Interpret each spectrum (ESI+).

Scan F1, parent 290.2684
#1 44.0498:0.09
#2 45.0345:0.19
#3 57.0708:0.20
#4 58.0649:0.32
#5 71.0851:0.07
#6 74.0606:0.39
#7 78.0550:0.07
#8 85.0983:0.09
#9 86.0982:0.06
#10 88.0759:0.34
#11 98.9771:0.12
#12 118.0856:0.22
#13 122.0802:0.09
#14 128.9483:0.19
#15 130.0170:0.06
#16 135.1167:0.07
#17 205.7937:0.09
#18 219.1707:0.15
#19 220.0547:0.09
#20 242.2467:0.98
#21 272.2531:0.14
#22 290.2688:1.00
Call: Fragments: 242.2467 C15H32NO+, 118.0856 C5H12NO2+, 88.0759 C4H10NO+, 74.0606 C3H8NO+, 58.0649 C3H8N+, 44.0498 C2H6N+. Composition C16H36NO3+; not identified further. It comes off at 2507 s.
Candidates for C16H32O3 [M+NH4]+, with the chance of each: 16-hydroxypalmitic acid, O=C(O)CCCCCCCCCCCCCCCO: 0.07; hydroxyhexadecanoate, CCCCCCCCCCCCCCC(O)C(=O)O: 0.06; none of these: 0.87

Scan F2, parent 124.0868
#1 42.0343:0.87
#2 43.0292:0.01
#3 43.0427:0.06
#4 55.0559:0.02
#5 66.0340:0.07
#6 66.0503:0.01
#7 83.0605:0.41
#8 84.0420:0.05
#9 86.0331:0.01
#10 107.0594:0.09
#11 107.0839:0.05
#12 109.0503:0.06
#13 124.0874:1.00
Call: Main product ions: 107.0594 C6H7N2+, 83.0605 C4H7N2+, 66.0340 C4H4N+, 42.0343 C2H4N+. Composition C6H10N3+; not identified further. It comes off at 2575 s.

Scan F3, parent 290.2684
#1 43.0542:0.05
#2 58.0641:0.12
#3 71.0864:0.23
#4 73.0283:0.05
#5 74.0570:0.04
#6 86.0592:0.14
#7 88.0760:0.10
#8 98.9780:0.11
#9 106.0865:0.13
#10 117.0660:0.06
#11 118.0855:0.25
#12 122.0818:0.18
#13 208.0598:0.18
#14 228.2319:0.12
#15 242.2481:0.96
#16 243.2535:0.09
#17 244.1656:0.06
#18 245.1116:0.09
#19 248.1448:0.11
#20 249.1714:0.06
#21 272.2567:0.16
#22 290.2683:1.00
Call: Main product ions: 242.2481 C15H32NO+, 122.0818 C4H12NO3+, 118.0855 C5H12NO2+. Tentative composition C16H36NO3+. It comes off at 2472 s.

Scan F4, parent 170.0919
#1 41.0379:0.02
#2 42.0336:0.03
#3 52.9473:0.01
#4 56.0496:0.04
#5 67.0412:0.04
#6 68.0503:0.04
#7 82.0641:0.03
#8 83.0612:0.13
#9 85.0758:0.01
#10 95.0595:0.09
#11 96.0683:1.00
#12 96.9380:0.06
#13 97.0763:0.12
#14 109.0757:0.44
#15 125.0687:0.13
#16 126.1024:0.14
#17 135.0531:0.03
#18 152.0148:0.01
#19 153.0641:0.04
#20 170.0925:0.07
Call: Neutral losses: CO2 (carbon dioxide) to 126.1024. 3-methylhistidine, C7H11N3O2, [M+H]+, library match (level 2). SMILES Cn1cncc1CC(N)C(=O)O The spectrum does not separate it from 1-Methyl-L-histidine (Cn1cnc(CC(N)C(=O)O)c1). Belongs to Organic acids and derivatives > Carboxylic acids and derivatives. It comes off at 2486 s.

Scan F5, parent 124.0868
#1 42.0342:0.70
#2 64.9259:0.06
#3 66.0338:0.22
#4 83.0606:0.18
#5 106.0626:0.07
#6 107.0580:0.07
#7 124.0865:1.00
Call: Peaks explained: 83.0606 C4H7N2+, 66.0338 C4H4N+, 42.0342 C2H4N+. Composition C6H10N3+; not identified further. It comes off at 2576 s.

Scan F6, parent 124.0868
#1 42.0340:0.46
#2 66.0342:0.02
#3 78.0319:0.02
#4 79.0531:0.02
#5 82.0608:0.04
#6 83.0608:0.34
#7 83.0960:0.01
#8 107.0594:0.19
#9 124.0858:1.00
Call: Fragment formulas: 107.0594 C6H7N2+, 83.0608 C4H7N2+, 66.0342 C4H4N+, 42.0340 C2H4N+. Composition C6H10N3+; not identified further. It comes off at 2478 s.

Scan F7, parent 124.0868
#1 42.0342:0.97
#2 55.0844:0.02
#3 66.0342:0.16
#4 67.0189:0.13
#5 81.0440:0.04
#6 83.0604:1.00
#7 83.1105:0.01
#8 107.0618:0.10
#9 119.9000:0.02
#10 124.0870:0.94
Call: Fragment formulas: 83.0604 C4H7N2+, 42.0342 C2H4N+. Composition C6H10N3+; not identified further. It comes off at 2479 s.

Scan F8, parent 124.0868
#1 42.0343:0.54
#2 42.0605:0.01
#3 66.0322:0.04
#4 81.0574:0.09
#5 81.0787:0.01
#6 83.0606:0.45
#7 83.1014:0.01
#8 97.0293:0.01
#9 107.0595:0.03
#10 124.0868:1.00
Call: Fragment formulas: 83.0606 C4H7N2+, 42.0343 C2H4N+. Composition C6H10N3+; not identified further. It comes off at 2543 s.

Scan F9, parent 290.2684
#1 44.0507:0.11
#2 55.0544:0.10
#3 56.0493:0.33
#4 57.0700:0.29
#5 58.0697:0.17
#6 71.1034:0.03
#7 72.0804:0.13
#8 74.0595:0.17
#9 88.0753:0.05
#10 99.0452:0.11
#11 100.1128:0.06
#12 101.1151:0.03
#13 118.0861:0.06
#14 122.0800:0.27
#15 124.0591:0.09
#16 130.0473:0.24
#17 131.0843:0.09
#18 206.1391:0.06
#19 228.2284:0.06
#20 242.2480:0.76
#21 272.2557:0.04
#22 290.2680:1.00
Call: Peaks explained: 242.2480 C15H32NO+, 56.0493 C3H6N+. Composition C16H36NO3+; not identified further. It comes off at 2475 s.

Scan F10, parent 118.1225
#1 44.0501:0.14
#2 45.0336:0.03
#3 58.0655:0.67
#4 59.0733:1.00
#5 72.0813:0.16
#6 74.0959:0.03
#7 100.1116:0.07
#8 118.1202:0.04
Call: Assigned ions: 72.0813 C4H10N+, 58.0655 C3H8N+, 44.0501 C2H6N+. Composition C6H16NO+; not identified further. Class: Organonitrogen compounds. It comes off at 2524 s.

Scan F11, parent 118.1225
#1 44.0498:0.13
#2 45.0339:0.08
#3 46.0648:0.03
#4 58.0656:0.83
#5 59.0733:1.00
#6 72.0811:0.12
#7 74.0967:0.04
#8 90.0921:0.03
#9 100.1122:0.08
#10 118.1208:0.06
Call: Main product ions: 58.0656 C3H8N+, 44.0498 C2H6N+. Composition C6H16NO+; not identified further. Class: Organonitrogen compounds. It comes off at 2583 s.

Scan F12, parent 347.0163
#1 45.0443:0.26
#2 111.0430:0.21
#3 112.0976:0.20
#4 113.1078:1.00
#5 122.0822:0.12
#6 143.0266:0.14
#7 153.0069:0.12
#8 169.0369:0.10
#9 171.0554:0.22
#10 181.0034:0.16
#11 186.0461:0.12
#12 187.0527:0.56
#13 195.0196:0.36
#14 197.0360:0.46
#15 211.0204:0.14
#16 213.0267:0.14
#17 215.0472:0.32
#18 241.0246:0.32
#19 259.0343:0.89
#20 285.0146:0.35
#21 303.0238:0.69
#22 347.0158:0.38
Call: No confident match or formula. It comes off at 2479 s.

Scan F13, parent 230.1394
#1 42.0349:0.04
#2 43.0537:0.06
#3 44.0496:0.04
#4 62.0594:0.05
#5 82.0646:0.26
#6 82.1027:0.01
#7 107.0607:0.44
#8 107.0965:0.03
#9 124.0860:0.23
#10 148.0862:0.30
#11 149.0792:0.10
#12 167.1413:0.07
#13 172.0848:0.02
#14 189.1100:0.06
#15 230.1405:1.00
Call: Peaks explained: 148.0862 C8H10N3+, 124.0860 C6H10N3+, 107.0607 C6H7N2+, 82.0646 C5H8N+. Composition C12H16N5+; not identified further. Class: Diazines. It comes off at 2523 s.

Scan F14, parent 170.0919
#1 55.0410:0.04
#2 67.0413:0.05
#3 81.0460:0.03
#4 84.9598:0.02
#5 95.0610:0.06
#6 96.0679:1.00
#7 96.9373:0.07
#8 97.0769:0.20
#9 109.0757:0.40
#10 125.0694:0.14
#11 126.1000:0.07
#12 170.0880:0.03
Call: Peaks explained: 109.0757 C6H9N2+, 95.0610 C5H7N2+. 3-methylhistidine, C7H11N3O2, [M+H]+, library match (level 2). SMILES Cn1cncc1CC(N)C(=O)O Could also be 1-Methyl-L-histidine (Cn1cnc(CC(N)C(=O)O)c1). (Carboxylic acids and derivatives). It comes off at 2518 s.

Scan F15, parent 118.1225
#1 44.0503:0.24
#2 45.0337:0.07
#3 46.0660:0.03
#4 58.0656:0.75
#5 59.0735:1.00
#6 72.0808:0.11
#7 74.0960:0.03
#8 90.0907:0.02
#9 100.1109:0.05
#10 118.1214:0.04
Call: Fragment formulas: 58.0656 C3H8N+, 44.0503 C2H6N+. Composition C6H16NO+; not identified further. Class: Organonitrogen compounds. It comes off at 2527 s.

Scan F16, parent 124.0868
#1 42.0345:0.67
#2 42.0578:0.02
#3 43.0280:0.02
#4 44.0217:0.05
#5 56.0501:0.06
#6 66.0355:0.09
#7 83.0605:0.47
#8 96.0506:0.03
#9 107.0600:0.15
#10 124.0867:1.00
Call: Peaks explained: 107.0600 C6H7N2+, 83.0605 C4H7N2+, 56.0501 C3H6N+, 42.0345 C2H4N+. Composition C6H10N3+; not identified further. It comes off at 2510 s.

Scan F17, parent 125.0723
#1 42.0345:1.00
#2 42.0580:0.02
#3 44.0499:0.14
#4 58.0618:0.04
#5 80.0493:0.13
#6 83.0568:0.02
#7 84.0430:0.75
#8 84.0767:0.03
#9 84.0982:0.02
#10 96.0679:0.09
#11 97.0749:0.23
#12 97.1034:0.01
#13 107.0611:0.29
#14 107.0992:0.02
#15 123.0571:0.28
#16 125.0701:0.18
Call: Main product ions: 107.0611 C6H7N2+, 42.0345 C2H4N+. Composition C6H9N2O+; not identified further. It comes off at 2528 s.

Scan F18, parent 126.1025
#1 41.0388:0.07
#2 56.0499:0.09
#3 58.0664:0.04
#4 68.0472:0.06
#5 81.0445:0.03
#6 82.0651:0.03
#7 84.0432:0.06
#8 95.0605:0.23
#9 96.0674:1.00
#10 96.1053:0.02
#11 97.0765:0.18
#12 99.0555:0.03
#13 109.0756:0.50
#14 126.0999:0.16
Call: Peaks explained: 109.0756 C6H9N2+, 95.0605 C5H7N2+. Putatively 3-methylhistamine (C6H11N3, [M+H]+): Cn1cncc1CCN. Class: Organoheterocyclic compounds > Azoles. It comes off at 2494 s.

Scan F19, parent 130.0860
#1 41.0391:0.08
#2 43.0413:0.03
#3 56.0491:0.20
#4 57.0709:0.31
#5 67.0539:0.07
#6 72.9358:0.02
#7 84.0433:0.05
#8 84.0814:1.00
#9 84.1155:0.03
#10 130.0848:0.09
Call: Main product ions: 84.0814 C5H10N+, 56.0491 C3H6N+. Likely formula C6H11NO2 ([M+H]+, ion C6H12NO2+). Class: Carboxylic acids and derivatives. It comes off at 2571 s.

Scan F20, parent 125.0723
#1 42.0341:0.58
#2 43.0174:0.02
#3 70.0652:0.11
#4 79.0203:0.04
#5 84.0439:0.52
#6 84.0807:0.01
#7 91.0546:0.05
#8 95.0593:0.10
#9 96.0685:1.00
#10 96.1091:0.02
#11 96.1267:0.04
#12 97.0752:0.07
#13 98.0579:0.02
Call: Peaks explained: 84.0439 C4H6NO+, 42.0341 C2H4N+. Composition C6H9N2O+; not identified further. It comes off at 2490 s.

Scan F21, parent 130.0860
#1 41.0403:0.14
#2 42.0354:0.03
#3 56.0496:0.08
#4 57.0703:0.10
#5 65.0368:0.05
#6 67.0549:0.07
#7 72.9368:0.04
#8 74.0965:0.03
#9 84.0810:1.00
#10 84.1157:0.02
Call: Fragments: 84.0810 C5H10N+, 57.0703 C4H9+, 56.0496 C3H6N+. Likely formula C6H11NO2 ([M+H]+, ion C6H12NO2+). Class: Carboxylic acids and derivatives. It comes off at 2573 s.
Candidates for C6H11NO2 [M+H]+, with the chance of each: Pipecolic acid, O=C(O)C1CCCCN1: 0.22; 2-iminohexanoic acid, CCCCC(=N)C(=O)O: 0.04; 2-imino-3-methylpentanoic acid, CCC(C)C(=N)C(=O)O: 0.04; none of these: 0.70

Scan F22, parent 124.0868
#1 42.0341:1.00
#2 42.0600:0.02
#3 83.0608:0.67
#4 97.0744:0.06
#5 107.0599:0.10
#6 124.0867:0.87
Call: Fragment formulas: 83.0608 C4H7N2+, 42.0341 C2H4N+. Composition C6H10N3+; not identified further. It comes off at 2544 s.

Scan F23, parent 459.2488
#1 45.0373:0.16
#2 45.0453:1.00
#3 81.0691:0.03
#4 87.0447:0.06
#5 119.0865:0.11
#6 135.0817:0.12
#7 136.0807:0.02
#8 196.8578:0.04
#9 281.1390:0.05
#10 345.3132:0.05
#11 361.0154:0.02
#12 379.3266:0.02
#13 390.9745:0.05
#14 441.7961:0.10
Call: Not annotated. It comes off at 2548 s.

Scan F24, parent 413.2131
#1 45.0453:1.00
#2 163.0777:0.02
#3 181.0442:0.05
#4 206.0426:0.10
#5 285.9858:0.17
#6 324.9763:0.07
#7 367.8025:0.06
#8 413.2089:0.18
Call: No confident match or formula. It comes off at 2552 s.

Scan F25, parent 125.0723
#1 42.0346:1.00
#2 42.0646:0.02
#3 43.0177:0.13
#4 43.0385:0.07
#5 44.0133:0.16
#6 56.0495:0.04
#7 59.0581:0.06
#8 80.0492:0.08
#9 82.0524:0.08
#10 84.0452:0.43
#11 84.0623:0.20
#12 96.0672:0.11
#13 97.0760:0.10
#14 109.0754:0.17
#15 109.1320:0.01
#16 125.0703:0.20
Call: Fragments: 84.0452 C4H6NO+, 44.0133 CH2NO+, 42.0346 C2H4N+. Composition C6H9N2O+; not identified further. It comes off at 2521 s.

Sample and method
Species: Homo sapiens
Mass spectrometer: 6545 Q-TOF LC/MS
Dose: 2 uL injection
Dataset: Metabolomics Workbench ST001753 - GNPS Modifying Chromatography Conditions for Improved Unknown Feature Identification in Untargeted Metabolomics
Keywords: GNPS
